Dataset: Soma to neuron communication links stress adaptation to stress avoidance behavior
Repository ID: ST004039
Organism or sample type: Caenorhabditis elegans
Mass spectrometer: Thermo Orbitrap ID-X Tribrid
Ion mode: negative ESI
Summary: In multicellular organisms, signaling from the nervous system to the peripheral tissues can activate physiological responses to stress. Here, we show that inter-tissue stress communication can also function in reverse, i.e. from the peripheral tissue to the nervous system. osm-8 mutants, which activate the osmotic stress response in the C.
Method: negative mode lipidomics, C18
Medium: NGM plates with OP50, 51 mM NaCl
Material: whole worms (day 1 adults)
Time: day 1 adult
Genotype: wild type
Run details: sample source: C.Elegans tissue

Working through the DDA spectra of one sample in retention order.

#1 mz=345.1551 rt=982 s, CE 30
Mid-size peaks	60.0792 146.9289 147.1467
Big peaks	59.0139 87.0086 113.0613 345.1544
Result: Ion formula C16H25O8-; adduct and structure open.
Annotated peaks: 59.0139 C2H3O2-; 87.0086 C3H3O3-; 113.0613 C6H9O2-; 345.1544 precursor

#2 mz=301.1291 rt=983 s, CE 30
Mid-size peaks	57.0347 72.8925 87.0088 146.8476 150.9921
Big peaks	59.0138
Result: Ion formula C14H21O7-; adduct and structure open.
Annotated peaks: 57.0347 C3H5O-; 59.0138 C2H3O2-; 87.0088 C3H3O3-

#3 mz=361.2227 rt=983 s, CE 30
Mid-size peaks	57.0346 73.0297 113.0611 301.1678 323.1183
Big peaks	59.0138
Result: Ion formula C18H33O7-; adduct and structure open.
Annotated peaks: 57.0346 C3H5O-; 59.0138 C2H3O2-; 73.0297 C3H5O2-; 113.0611 C6H9O2-

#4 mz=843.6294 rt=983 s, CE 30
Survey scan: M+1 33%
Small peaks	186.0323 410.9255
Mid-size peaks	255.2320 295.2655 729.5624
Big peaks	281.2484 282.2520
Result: No confident match or formula.

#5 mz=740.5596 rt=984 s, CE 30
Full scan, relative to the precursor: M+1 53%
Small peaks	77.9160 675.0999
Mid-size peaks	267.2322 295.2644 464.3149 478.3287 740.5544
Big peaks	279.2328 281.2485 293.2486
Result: C42H79NO7P-; most likely C42H80NO7P as [M-H]-. No structure assigned. Class: Glycerophospholipids.
Annotated peaks: 267.2322 C17H31O2-; 279.2328 C18H31O2-; 281.2485 C18H33O2-; 293.2486 C19H33O2-; 295.2644 C19H35O2-; 464.3149 C23H47NO6P-; 740.5544 precursor

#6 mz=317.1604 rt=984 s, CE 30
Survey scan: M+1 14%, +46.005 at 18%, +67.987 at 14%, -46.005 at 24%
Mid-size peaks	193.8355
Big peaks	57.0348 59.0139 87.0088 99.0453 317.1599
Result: Ion formula C15H25O7-; adduct and structure open.
Annotated peaks: 57.0348 C3H5O-; 59.0139 C2H3O2-; 87.0088 C3H3O3-; 99.0453 C5H7O2-; 317.1599 precursor

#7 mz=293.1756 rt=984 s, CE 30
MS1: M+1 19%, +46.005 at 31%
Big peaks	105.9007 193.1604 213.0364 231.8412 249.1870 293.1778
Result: No confident match or formula.

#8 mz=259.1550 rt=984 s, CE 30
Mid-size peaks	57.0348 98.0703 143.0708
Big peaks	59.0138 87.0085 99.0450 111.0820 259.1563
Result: Ion formula C13H23O5-; adduct and structure open.
Annotated peaks: 57.0348 C3H5O-; 59.0138 C2H3O2-; 87.0085 C3H3O3-; 99.0450 C5H7O2-; 111.0820 C7H11O-; 143.0708 C7H11O3-; 259.1563 precursor

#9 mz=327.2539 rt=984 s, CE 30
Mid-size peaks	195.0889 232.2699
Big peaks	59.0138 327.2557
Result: Ion formula C19H35O4-; adduct and structure open.
Annotated peaks: 59.0138 C2H3O2-; 327.2557 precursor

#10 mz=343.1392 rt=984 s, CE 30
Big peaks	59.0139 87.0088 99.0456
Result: Ion formula C16H23O8-; adduct and structure open.
Annotated peaks: 59.0139 C2H3O2-; 87.0088 C3H3O3-; 99.0456 C5H7O2-

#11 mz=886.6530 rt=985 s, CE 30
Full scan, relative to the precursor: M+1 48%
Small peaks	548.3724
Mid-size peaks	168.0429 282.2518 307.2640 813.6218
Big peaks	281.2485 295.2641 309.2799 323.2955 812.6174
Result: Lipid: PC 39:2 (C47H90NO8P, [M+CH3COO]-).
Annotated peaks: 168.0429 C4H11NO4P-; 281.2485 C18H33O2-; 295.2641 C19H35O2-; 307.2640 C20H35O2-; 309.2799 C20H37O2-; 323.2955 C21H39O2-; 548.3724 C28H55NO7P-; 812.6174 C46H87NO8P-

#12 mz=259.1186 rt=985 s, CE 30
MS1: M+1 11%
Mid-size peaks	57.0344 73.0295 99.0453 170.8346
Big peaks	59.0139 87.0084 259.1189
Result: Ion formula C12H19O6-; adduct and structure open.
Annotated peaks: 57.0344 C3H5O-; 59.0139 C2H3O2-; 73.0295 C3H5O2-; 87.0084 C3H3O3-; 99.0453 C5H7O2-; 259.1189 precursor

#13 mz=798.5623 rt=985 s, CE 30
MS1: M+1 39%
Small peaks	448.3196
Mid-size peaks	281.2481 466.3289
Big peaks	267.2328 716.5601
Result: Unassigned.

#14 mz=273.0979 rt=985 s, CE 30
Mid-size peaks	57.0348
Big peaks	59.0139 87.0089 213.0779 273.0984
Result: Ion formula C12H17O7-; adduct and structure open.
Annotated peaks: 57.0348 C3H5O-; 59.0139 C2H3O2-; 87.0089 C3H3O3-; 273.0984 precursor

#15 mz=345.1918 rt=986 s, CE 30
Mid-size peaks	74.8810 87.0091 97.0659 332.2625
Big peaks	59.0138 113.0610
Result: Ion formula C17H29O7-; adduct and structure open.
Annotated peaks: 59.0138 C2H3O2-; 87.0091 C3H3O3-; 97.0659 C6H9O-; 113.0610 C6H9O2-

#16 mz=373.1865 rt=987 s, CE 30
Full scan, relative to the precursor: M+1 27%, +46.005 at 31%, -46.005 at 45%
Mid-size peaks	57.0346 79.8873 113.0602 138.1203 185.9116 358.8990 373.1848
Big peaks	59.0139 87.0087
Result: Ion formula C18H29O8-; adduct and structure open.
Annotated peaks: 57.0346 C3H5O-; 59.0139 C2H3O2-; 87.0087 C3H3O3-; 113.0602 C6H9O2-; 373.1848 precursor

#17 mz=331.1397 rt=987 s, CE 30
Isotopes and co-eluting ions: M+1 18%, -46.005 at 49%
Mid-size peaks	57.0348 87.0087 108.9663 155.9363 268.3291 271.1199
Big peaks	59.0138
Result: Ion formula C15H23O8-; adduct and structure open.
Annotated peaks: 57.0348 C3H5O-; 59.0138 C2H3O2-; 87.0087 C3H3O3-

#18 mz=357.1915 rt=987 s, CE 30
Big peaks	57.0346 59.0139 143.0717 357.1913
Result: Ion formula C18H29O7-; adduct and structure open.
Annotated peaks: 57.0346 C3H5O-; 59.0139 C2H3O2-; 143.0717 C7H11O3-; 357.1913 precursor

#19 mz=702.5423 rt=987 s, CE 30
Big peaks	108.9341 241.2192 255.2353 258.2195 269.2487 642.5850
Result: Not annotated.

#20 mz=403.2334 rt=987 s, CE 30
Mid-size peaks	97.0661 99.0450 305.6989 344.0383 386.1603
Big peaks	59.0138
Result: Ion formula C20H35O8-; adduct and structure open.
Annotated peaks: 59.0138 C2H3O2-; 97.0661 C6H9O-; 99.0450 C5H7O2-

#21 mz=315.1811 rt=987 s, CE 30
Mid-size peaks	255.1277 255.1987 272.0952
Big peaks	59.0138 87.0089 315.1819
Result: Ion formula C16H27O6-; adduct and structure open.
Annotated peaks: 59.0138 C2H3O2-; 87.0089 C3H3O3-; 315.1819 precursor

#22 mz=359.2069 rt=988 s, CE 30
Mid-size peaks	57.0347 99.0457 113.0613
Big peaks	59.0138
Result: Ion formula C18H31O7-; adduct and structure open.
Annotated peaks: 57.0347 C3H5O-; 59.0138 C2H3O2-; 99.0457 C5H7O2-; 113.0613 C6H9O2-

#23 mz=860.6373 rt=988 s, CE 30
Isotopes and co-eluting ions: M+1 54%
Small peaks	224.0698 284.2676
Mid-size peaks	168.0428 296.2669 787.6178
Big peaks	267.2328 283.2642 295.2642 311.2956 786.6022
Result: PC 37:1, C45H88NO8P, [M+CH3COO]-; phosphatidylcholine by its class-specific fragments.
Annotated peaks: 168.0428 C4H11NO4P-; 224.0698 C7H15NO5P-; 267.2328 C17H31O2-; 283.2642 C18H35O2-; 295.2642 C19H35O2-; 311.2956 C20H39O2-; 786.6022 C44H85NO8P-

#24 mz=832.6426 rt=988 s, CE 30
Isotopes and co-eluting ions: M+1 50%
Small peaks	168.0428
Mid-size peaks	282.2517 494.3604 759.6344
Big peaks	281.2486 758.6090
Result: C46H91NO9P-; most likely C44H88NO7P as [M+CH3COO]-. No structure assigned. Class: Glycerophospholipids.
Annotated peaks: 168.0428 C4H11NO4P-; 281.2486 C18H33O2-; 494.3604 C25H53NO6P-

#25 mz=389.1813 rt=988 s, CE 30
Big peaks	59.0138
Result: Ion formula C18H29O9-; adduct and structure open.
Annotated peaks: 59.0138 C2H3O2-

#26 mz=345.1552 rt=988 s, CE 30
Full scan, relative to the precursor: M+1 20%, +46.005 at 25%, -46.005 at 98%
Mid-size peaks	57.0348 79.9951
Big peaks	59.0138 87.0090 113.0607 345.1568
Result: Ion formula C16H25O8-; adduct and structure open.
Annotated peaks: 57.0348 C3H5O-; 59.0138 C2H3O2-; 87.0090 C3H3O3-; 113.0607 C6H9O2-; 345.1568 precursor

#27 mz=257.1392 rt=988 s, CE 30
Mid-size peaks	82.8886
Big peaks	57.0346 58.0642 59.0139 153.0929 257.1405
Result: Ion formula C13H21O5-; adduct and structure open.
Annotated peaks: 57.0346 C3H5O-; 59.0139 C2H3O2-; 153.0929 C9H13O2-; 257.1405 precursor

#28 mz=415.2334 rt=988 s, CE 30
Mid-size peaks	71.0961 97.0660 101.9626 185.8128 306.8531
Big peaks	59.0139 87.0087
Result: Ion formula C21H35O8-; adduct and structure open.
Annotated peaks: 59.0139 C2H3O2-; 87.0087 C3H3O3-; 97.0660 C6H9O-

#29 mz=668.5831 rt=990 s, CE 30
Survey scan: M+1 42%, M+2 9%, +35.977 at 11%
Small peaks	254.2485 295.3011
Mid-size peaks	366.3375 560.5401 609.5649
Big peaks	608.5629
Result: Ion formula C40H78NO6-; adduct and structure open.
Annotated peaks: 254.2485 C16H32NO-; 295.3011 C20H39O-; 366.3375 C23H44NO2-; 560.5401 C37H70NO2-; 608.5629 C38H74NO4-

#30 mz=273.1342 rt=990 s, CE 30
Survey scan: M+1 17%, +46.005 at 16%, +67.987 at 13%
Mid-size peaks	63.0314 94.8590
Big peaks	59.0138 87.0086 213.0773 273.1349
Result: Ion formula C13H21O6-; adduct and structure open.
Annotated peaks: 59.0138 C2H3O2-; 87.0086 C3H3O3-; 213.0773 C10H13O5-; 273.1349 precursor
